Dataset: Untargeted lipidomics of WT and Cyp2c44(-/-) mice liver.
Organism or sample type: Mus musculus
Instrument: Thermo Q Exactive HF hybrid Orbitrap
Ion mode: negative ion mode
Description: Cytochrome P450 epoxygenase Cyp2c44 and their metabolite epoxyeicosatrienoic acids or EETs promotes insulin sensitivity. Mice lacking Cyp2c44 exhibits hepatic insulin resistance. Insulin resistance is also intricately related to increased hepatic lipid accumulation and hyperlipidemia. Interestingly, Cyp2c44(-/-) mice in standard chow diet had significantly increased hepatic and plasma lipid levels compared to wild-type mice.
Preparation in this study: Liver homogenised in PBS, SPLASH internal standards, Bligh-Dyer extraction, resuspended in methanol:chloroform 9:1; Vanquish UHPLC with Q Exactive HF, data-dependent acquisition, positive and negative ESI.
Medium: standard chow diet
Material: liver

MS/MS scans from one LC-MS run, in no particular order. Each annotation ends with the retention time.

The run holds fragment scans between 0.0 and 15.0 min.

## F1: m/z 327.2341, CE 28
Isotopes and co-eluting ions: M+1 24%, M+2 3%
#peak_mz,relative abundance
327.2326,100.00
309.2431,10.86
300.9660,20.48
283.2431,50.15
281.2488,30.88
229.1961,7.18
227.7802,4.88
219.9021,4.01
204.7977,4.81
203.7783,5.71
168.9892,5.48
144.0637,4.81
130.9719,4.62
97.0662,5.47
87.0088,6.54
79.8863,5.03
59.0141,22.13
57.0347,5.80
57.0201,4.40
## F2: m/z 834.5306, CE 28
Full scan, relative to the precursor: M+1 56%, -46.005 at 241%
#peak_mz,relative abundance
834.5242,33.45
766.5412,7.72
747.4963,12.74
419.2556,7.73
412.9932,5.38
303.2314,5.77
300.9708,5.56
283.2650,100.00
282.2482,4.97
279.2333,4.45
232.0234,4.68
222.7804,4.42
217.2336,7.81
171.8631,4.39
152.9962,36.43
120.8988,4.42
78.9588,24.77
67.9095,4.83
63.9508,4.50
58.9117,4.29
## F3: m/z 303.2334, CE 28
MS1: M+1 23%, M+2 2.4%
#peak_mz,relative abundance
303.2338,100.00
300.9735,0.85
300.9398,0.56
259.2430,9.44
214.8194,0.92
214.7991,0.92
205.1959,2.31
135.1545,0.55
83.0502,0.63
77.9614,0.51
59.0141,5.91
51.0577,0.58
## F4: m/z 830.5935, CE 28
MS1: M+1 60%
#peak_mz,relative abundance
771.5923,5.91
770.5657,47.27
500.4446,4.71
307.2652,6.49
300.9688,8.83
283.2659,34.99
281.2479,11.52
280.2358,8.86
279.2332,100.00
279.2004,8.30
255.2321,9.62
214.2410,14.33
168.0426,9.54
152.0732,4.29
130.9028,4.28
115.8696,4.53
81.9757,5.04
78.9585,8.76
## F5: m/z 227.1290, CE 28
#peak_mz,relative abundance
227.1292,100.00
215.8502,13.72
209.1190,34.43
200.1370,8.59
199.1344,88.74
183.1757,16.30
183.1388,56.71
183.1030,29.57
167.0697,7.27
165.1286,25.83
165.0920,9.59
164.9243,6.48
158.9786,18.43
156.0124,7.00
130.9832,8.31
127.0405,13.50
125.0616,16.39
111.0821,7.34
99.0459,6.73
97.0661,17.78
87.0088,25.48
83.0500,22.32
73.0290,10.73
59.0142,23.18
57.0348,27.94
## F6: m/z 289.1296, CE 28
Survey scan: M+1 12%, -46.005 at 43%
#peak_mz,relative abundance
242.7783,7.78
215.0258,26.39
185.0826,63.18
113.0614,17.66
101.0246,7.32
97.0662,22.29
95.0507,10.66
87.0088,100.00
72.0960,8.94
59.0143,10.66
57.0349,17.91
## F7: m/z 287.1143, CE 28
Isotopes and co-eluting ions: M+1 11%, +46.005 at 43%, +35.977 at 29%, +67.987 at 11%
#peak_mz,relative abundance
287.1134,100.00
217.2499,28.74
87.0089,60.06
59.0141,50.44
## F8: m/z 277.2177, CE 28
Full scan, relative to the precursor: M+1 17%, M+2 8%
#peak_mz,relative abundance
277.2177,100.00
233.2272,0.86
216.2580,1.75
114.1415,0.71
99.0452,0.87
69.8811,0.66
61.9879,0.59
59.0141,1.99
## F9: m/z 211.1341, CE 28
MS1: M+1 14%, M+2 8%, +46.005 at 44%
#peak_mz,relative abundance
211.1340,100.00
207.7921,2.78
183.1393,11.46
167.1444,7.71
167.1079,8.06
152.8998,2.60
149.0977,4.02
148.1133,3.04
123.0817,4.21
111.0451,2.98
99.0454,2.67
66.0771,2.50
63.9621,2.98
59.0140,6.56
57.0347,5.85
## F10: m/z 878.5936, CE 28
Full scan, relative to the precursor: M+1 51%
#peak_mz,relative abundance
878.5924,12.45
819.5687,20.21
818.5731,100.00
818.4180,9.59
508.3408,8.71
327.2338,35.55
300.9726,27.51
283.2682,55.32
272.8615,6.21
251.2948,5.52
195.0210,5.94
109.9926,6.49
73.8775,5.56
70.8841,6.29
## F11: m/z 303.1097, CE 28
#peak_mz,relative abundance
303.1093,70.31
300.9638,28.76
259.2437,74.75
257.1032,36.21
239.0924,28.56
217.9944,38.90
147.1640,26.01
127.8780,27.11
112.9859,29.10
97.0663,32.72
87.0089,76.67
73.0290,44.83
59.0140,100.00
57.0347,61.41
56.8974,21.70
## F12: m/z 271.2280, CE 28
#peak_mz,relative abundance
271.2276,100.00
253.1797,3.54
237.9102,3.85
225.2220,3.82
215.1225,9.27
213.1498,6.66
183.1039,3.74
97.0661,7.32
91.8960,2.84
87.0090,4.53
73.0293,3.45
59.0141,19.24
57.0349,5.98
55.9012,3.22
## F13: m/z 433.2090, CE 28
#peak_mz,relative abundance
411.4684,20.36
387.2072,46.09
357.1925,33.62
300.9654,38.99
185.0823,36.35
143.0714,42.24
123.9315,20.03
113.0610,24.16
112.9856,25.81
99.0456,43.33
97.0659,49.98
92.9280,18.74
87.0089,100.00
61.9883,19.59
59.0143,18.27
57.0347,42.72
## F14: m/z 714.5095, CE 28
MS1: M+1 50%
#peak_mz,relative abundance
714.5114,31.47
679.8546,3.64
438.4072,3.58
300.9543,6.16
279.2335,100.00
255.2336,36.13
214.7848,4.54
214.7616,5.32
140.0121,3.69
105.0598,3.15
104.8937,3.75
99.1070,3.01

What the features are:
F1 (327.2341): The ion is C22H31O2-. Class: Fatty Acyls. Possibly formed in the source. Eluted at 11.4 min.
F2 (834.5306): The ion is C46H77NO10P-. Eluted at 11.1 min.
F3 (303.2334): Main product ions: 259.2430 C19H31-, 205.1959 C15H25-, 83.0502 C5H7O-, 59.0141 C2H3O2-. C20H31O2-; most likely C20H32O2 as [M-H]-. No structure assigned. Eluted at 15.0 min.
F4 (830.5935): Fragments: 281.2479 C18H33O2-, 279.2332 C18H31O2-. C45H85NO10P-; most likely C44H84NO8P as [M+HCOO]-. No structure assigned. Class: Glycerophospholipids. Eluted at 12.9 min.
F5 (227.1290): Assigned ions: 209.1190 C12H17O3-, 199.1344 C11H19O3-, 183.1388 C11H19O2-, 183.1030 C10H15O3-. The ion is C12H19O4-. Eluted at 14.9 min.
F6 (289.1296): Peaks explained: 185.0826 C9H13O4-, 87.0088 C3H3O3-. The ion is C13H21O7-. Eluted at 14.9 min.
F7 (287.1143): The ion is C13H19O7-. Eluted at 14.3 min.
F8 (277.2177): Main product ions: 99.0452 C5H7O2-, 59.0141 C2H3O2-. The ion is C18H29O2-. Eluted at 15.0 min.
F9 (211.1341): C12H19O3-; most likely C12H20O3 as [M-H]-. No structure assigned. Eluted at 15.0 min.
F10 (878.5936): Fragments: 818.5731 C47H81NO8P-, 327.2338 C22H31O2-. C49H85NO10P-; most likely C48H84NO8P as [M+HCOO]-. No structure assigned. Eluted at 11.0 min.
F11 (303.1097): The ion is C13H19O8-. This ion alone may not settle the call. Eluted at 11.2 min.
F12 (271.2280): Fragments: 97.0661 C6H9O-, 59.0141 C2H3O2-. The ion is C16H31O3-. Eluted at 14.6 min.
F13 (433.2090): The ion is C20H33O10-. Eluted at 12.3 min.
F14 (714.5095): Lipid: PE 16:0_18:2 (C39H74NO8P, [M-H]-). Eluted at 10.9 min.
